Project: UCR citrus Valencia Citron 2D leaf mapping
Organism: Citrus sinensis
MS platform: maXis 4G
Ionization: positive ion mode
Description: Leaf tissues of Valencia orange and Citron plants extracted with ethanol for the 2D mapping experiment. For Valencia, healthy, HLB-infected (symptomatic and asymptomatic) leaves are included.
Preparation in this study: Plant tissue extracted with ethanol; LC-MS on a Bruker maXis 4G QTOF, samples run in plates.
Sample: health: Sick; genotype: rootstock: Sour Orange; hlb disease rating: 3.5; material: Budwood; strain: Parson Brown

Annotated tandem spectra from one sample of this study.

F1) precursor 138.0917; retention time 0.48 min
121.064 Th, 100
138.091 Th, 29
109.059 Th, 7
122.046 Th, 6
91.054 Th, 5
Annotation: The ion is C8H12NO+.
Peak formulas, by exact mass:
- 138.091: precursor
- 121.064: C8H9O+
- 91.054: C7H7+

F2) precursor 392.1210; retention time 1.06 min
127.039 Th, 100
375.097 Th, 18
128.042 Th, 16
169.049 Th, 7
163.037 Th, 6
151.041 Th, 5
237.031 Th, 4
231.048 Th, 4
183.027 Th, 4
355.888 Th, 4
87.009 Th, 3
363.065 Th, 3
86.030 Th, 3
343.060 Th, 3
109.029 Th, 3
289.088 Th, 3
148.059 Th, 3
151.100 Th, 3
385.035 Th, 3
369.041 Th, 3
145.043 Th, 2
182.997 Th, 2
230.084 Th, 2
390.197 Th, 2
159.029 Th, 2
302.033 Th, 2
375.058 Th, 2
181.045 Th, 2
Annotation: C15H22NO11+; most likely C15H18O11 as [M+NH4]+. No structure assigned.
Ranked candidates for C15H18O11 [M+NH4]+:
- O=C(O)CC(=O)OCC1OC(Oc2cc(O)cc(O)c2)C(O)C(O)C1O (in silico), p=0.18
- other, p=0.82
Peak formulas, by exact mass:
- 169.049: C8H9O4+
- 127.039: C6H7O3+

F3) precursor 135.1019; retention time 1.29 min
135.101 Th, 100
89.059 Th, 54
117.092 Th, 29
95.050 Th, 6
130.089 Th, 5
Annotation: C6H15O3+; most likely C6H14O3 as [M+H]+. No structure assigned. Likely class: Organooxygen compounds.
Ranked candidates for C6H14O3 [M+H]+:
- 2-(2-Ethoxyethoxy)ethanol, CCOCCOCCO, p=0.31
- other, p=0.69
Peak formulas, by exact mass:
- 135.101: precursor
- 117.092: C6H13O2+
- 89.059: C4H9O2+

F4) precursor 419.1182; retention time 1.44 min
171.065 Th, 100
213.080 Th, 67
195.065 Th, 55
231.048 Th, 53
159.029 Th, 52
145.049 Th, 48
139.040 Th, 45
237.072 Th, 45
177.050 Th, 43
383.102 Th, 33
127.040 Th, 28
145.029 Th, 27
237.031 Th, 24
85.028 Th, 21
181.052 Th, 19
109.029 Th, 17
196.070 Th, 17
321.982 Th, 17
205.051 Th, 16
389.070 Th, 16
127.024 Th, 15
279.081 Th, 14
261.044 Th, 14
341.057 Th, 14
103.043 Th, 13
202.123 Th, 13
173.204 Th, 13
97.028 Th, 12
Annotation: C17H23O12+; most likely C17H22O12 as [M+H]+. No structure assigned. Likely class: Organooxygen compounds.
Ranked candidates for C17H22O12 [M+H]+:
- COc1cc(OC2OC(COC(=O)CC(=O)O)C(O)C(O)C2O)cc(OC)c1O (in silico), p=0.10
- COc1cc(OC2OC(COC(=O)CC(=O)O)C(O)C(O)C2O)cc(O)c1OC (in silico), p=0.03
- other, p=0.87
Peak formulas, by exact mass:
- 389.070: C15H17O12+
- 261.044: C6H13O11+
- 231.048: C9H11O7+
- 205.051: C11H9O4+
- 195.065: C10H11O4+
- 171.065: C8H11O4+
- 159.029: C6H7O5+
- 145.049: C6H9O4+
- 145.029: C9H5O2+
- 139.040: C7H7O3+
- 127.040: C6H7O3+
- 127.024: C2H7O6+
- 109.029: C6H5O2+
- 97.028: C5H5O2+
- 85.028: C4H5O2+

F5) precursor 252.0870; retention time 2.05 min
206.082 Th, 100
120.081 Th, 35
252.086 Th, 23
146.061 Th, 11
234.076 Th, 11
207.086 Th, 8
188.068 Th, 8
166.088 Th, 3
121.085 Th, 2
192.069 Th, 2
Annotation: The ion is C12H14NO5+. Likely class: Carboxylic acids and derivatives.
Peak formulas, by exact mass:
- 252.086: precursor
- 234.076: C12H12NO4+
- 206.082: C11H12NO3+
- 146.061: C9H8NO+
- 120.081: C8H10N+

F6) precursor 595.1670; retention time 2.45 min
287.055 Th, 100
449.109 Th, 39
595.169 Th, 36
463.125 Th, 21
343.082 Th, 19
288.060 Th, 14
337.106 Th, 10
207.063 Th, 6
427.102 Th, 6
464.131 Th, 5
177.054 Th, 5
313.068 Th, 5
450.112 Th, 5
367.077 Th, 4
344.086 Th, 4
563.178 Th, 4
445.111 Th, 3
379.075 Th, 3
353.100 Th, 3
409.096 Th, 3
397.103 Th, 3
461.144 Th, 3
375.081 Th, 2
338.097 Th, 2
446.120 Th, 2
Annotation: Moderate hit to kaempferol-3-O-rutinoside, c1c(O)cc2oc(-c3ccc(O)cc3)c(OC3OC(COC4OC(C)C(O)C(O)C4O)C(O)C(O)C3O)c(=O)c2c1O; C27H30O15 as [M+H]+. The formula is firmer than the structure. The spectrum does not separate it from Luteolin 7-rutinoside (CC1OC(OCC2OC(Oc3cc(O)c4c(=O)cc(-c5ccc(O)c(O)c5)oc4c3)C(O)C(O)C2O)C(O)C(O)C1O). Class: Phenylpropanoids and polyketides / Flavonoids.
Peak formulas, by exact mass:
- 595.169: precursor
- 463.125: C22H23O11+
- 449.109: C21H21O11+
- 287.055: C15H11O6+

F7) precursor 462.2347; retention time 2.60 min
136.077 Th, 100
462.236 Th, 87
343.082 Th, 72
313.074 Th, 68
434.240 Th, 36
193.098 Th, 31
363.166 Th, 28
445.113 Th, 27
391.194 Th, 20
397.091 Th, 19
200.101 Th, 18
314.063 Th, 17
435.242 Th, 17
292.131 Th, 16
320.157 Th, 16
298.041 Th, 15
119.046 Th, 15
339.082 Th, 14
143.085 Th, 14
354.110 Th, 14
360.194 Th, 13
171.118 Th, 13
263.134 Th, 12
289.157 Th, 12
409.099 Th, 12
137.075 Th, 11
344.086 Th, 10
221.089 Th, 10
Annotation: C22H32N5O6+; most likely C22H31N5O6 as [M+H]+. No structure assigned. Likely class: Carboxylic acids and derivatives.
Peak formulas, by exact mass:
- 462.236: precursor
- 434.240: C21H32N5O5+
- 391.194: C19H27N4O5+
- 363.166: C17H23N4O5+
- 360.194: C19H26N3O4+
- 320.157: C11H22N5O6+
- 263.134: C9H19N4O5+
- 221.089: C6H13N4O5+
- 200.101: C8H14N3O3+
- 193.098: C10H13N2O2+
- 143.085: C11H11+
- 136.077: C8H10NO+
- 119.046: C3H7N2O3+

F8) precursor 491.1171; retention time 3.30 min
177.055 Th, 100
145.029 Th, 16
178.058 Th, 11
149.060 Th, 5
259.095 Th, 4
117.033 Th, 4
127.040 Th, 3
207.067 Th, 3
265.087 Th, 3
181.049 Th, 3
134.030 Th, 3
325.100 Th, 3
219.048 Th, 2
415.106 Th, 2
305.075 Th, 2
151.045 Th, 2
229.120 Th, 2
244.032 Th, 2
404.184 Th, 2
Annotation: The ion is C23H23O12+. Likely class: Cinnamic acids and derivatives.
Peak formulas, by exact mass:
- 259.095: C15H15O4+
- 177.055: C10H9O3+
- 149.060: C9H9O2+
- 145.029: C9H5O2+

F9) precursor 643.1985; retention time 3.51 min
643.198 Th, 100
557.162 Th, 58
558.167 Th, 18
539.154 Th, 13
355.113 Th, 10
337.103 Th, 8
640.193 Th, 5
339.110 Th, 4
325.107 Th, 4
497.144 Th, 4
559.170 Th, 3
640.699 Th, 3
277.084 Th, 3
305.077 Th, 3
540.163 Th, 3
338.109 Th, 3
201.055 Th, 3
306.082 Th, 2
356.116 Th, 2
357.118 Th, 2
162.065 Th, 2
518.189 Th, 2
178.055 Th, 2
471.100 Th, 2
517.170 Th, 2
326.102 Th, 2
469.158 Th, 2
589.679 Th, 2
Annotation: C30H36O14, [M+Na]+: COc1cc(C2Oc3c(OC)cc(C=CC(=O)OCC4OC(OC(C)(C)C(=O)O)C(O)C(O)C4O)cc3C2CO)ccc1O or an isomer (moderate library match). (Phenylpropanoids and polyketides / 2-arylbenzofuran flavonoids).
Peak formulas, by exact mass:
- 643.198: precursor
- 305.077: C17H14NaO4+
- 201.055: C12H9O3+

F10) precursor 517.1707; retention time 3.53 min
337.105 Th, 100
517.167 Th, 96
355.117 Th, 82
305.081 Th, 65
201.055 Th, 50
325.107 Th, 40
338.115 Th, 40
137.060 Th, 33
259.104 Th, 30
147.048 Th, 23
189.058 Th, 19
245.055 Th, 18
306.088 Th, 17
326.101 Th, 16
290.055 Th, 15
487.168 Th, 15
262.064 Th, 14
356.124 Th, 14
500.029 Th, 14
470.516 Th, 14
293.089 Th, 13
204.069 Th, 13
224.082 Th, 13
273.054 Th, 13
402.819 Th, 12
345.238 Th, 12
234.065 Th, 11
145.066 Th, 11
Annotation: The ion is C26H29O11+.
Peak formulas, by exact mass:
- 517.167: precursor
- 355.117: C20H19O6+
- 337.105: C20H17O5+
- 325.107: C19H17O5+
- 305.081: C19H13O4+
- 293.089: C11H17O9+
- 259.104: C8H19O9+
- 201.055: C12H9O3+
- 137.060: C8H9O2+

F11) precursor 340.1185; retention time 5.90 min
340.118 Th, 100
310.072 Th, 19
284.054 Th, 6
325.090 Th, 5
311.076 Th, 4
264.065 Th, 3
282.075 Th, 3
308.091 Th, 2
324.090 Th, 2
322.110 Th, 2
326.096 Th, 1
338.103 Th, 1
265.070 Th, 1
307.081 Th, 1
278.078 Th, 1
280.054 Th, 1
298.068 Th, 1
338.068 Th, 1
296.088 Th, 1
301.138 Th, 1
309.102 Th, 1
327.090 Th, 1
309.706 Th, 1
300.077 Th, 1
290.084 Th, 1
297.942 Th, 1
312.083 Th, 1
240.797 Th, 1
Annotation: C19H18NO5+; most likely C19H17NO5 as [M+H]+. No structure assigned. Likely class: Quinolines and derivatives.
Ranked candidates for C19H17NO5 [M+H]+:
- COc1c(O)ccc2c(=O)c3c(O)cc4c(c3[nH]c12)C=CC(C)(C)O4, p=0.20
- Citracridone III, Cn1c2c(O)c(O)ccc2c(=O)c2c(O)cc3c(c21)C=CC(C)(C)O3, p=0.05
- other, p=0.75
Peak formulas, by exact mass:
- 340.118: precursor
- 310.072: C17H12NO5+
- 308.091: C18H14NO4+
- 298.068: C16H12NO5+
- 284.054: C15H10NO5+
- 282.075: C16H12NO4+
- 278.078: C17H12NO3+
- 264.065: C16H10NO3+

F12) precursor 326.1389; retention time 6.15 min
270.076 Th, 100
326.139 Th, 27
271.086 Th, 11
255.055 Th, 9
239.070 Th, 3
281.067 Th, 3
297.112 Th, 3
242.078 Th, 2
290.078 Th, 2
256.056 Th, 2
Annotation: The ion is C19H20NO4+.
Ranked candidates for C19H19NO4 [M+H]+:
- Junosine, CC(C)=CCc1c(O)cc2c(c1O)c(=O)c1cccc(O)c1n2C, p=0.22
- Buxifoliadine C, COc1cc2[nH]c3c(O)cccc3c(=O)c2c(O)c1CC=C(C)C, p=0.10
- Glycocitrine-I, CC(C)=CCc1c(O)cc(O)c2c(=O)c3cccc(O)c3n(C)c12, p=0.06
- other, p=0.62
Peak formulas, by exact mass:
- 326.139: precursor
- 270.076: C15H12NO4+
